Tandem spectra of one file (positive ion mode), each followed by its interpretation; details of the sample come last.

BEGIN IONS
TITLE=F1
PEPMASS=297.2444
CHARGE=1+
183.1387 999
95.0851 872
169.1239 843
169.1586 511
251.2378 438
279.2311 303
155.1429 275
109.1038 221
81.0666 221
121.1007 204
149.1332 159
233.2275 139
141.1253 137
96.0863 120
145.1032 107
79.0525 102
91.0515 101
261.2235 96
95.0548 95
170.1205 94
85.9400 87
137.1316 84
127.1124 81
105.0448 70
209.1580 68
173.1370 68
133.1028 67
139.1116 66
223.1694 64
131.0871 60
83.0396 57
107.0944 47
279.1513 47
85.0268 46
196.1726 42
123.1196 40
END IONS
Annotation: Composition C18H33O3+; not identified further. Elutes at 247 s.

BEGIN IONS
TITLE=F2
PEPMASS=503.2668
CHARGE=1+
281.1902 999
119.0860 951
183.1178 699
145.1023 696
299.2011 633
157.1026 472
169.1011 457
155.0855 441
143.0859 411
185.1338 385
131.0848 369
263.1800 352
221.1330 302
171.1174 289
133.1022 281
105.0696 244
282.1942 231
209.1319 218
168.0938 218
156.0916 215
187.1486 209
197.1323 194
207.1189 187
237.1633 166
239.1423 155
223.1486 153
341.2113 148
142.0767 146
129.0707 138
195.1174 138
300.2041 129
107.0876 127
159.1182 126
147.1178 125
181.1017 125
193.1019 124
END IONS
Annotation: Composition C28H39O8+; not identified further. Class: Prenol lipids. Elutes at 227 s.

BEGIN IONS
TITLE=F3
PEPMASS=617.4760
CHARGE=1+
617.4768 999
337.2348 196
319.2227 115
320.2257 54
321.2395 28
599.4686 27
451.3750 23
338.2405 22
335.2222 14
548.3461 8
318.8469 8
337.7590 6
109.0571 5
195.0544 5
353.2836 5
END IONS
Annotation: Likely formula C36H66O6 ([M+Na]+, ion C36H66NaO6+). Elutes at 316 s.

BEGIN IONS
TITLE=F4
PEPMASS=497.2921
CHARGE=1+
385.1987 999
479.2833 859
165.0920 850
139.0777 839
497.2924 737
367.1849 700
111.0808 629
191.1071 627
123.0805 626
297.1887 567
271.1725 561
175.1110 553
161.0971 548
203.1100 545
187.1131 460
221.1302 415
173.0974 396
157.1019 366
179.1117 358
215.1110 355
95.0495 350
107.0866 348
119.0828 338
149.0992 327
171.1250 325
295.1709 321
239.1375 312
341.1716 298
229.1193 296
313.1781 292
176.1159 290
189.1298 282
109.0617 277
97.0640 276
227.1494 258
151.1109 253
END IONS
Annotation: Composition C30H41O6+; not identified further. Elutes at 174 s.
Candidates for C30H42O7 [M+H-H2O]+, with the chance of each: Cucurbitacin I, CC(C)(O)C=CC(=O)C(C)(O)C1C(O)CC2(C)C3CC=C4C(C=C(O)C(=O)C4(C)C)C3(C)C(=O)CC12C: 35% | not listed: 65%

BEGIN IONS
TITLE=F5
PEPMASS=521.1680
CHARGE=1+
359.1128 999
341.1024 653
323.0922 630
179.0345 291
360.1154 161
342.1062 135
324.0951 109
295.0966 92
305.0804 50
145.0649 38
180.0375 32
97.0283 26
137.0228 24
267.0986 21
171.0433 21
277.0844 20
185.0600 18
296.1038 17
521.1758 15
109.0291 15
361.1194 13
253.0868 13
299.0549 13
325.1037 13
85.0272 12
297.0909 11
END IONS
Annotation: Likely formula C25H28O12 ([M+H]+, ion C25H29O12+). Elutes at 133 s.

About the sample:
Instrument: Maxis II HD Bruker q-TOF
Run type: standard
Dataset: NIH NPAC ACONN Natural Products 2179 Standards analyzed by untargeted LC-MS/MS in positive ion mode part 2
